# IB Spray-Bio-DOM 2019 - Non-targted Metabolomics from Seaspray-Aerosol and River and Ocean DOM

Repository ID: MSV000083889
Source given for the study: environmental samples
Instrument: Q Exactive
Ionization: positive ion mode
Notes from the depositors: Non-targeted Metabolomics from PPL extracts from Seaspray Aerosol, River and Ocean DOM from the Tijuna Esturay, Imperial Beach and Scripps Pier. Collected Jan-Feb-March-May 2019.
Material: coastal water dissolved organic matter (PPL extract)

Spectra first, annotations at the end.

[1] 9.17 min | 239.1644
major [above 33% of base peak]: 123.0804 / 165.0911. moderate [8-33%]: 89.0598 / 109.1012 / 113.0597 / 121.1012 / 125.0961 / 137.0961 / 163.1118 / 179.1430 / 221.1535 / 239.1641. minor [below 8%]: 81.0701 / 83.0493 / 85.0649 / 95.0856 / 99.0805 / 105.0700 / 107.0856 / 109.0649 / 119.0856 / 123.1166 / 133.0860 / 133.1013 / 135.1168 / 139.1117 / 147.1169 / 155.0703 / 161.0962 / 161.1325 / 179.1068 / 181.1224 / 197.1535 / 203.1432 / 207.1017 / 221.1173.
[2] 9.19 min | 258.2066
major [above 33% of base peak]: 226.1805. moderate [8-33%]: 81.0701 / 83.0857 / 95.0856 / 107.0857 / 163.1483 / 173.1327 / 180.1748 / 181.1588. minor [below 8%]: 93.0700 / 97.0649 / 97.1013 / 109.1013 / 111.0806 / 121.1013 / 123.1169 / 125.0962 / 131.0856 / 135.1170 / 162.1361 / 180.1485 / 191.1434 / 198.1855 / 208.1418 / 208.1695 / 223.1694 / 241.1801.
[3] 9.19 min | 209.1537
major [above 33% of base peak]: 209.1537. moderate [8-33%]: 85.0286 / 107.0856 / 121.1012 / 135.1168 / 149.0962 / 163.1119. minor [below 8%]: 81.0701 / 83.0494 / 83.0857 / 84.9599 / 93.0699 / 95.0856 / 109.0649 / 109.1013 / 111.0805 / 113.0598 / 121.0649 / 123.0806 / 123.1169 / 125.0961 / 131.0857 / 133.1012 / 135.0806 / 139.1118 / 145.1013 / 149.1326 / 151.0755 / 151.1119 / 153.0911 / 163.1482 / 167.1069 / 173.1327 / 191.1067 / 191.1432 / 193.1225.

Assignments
1 (239.1644): Ion formula C14H23O3+; adduct and structure open.
Annotated peaks: 81.0701 = C6H9+ loss of C8H14O3; 83.0493 = C5H7O+ loss of C9H16O2; 95.0856 = C7H11+ loss of C7H12O3; 107.0856 = C8H11+ loss of C6H12O3; 109.0649 = C7H9O+ loss of C7H14O2; 109.1012 = C8H13+ loss of C6H10O3; 113.0597 = C6H9O2+ loss of C8H14O; 119.0856 = C9H11+ loss of C5H12O3; 121.1012 = C9H13+ loss of C5H10O3; 123.0804 = C8H11O+ loss of C6H12O2; 123.1166 = C9H15+ loss of C5H8O3; 125.0961 = C8H13O+ loss of C6H10O2; 133.1013 = C10H13+ loss of C4H10O3; 135.1168 = C10H15+ loss of C4H8O3; 137.0961 = C9H13O+ loss of C5H10O2; 161.1325 = C12H17+ loss of C2H6O3; 163.1118 = C11H15O+ loss of C3H8O2; 165.0911 = C10H13O2+ loss of C4H10O; 179.1068 = C11H15O2+ loss of C3H8O; 179.1430 = C12H19O+ loss of C2H4O2; 181.1224 = C11H17O2+ loss of C3H6O; 203.1432 = C14H19O+ loss of 2 H2O; 221.1535 = C14H21O2+ loss of H2O; 239.1641 = precursor
2 (258.2066): Ion formula C14H28NO3+; adduct and structure open.
Annotated peaks: 81.0701 = C6H9+ loss of C8H19NO3; 83.0857 = C6H11+ loss of C8H17NO3; 95.0856 = C7H11+ loss of C7H17NO3; 97.1013 = C7H13+ loss of C7H15NO3; 107.0857 = C8H11+ loss of C6H17NO3; 121.1013 = C9H13+ loss of C5H15NO3; 163.1483 = C12H19+ loss of C2H9NO3; 173.1327 = C13H17+ loss of CH11NO3; 180.1748 = C12H22N+ loss of C2H6O3; 181.1588 = C12H21O+ loss of C2H7NO2; 198.1855 = C12H24NO+ loss of C2H4O2; 208.1695 = C13H22NO+ loss of CH6O2; 223.1694 = C14H23O2+ loss of H2O + NH3; 226.1805 = C13H24NO2+ loss of CH4O
3 (209.1537): C13H21O2+; most likely C13H20O2 as [M+H]+. No structure assigned. Estimated probability 0.72.
Annotated peaks: 81.0701 = C6H9+ loss of C7H12O2; 83.0494 = C5H7O+ loss of C8H14O; 83.0857 = C6H11+ loss of C7H10O2; 85.0286 = C4H5O2+ loss of C9H16; 93.0699 = C7H9+ loss of C6H12O2; 95.0856 = C7H11+ loss of C6H10O2; 107.0856 = C8H11+ loss of C5H10O2; 109.0649 = C7H9O+ loss of C6H12O; 109.1013 = C8H13+ loss of C5H8O2; 111.0805 = C7H11O+ loss of C6H10O; 113.0598 = C6H9O2+ loss of C7H12; 121.0649 = C8H9O+ loss of C5H12O; 121.1012 = C9H13+ loss of C4H8O2; 123.0806 = C8H11O+ loss of C5H10O; 123.1169 = C9H15+ loss of C4H6O2; 125.0961 = C8H13O+ loss of C5H8O; 131.0857 = C10H11+ loss of C3H10O2; 133.1012 = C10H13+ loss of C3H8O2; 135.0806 = C9H11O+ loss of C4H10O; 135.1168 = C10H15+ loss of C3H6O2; 139.1118 = C9H15O+ loss of C4H6O; 145.1013 = C11H13+ loss of C2H8O2; 149.0962 = C10H13O+ loss of C3H8O; 149.1326 = C11H17+ loss of C2H4O2; 151.0755 = C9H11O2+ loss of C4H10; 151.1119 = C10H15O+ loss of C3H6O; 153.0911 = C9H13O2+ loss of C4H8; 163.1119 = C11H15O+ loss of C2H6O; 163.1482 = C12H19+ loss of CH2O2; 167.1069 = C10H15O2+ loss of C3H6; 173.1327 = C13H17+ loss of 2 H2O; 191.1432 = C13H19O+ loss of H2O; 193.1225 = C12H17O2+ loss of CH4; 209.1537 = precursor
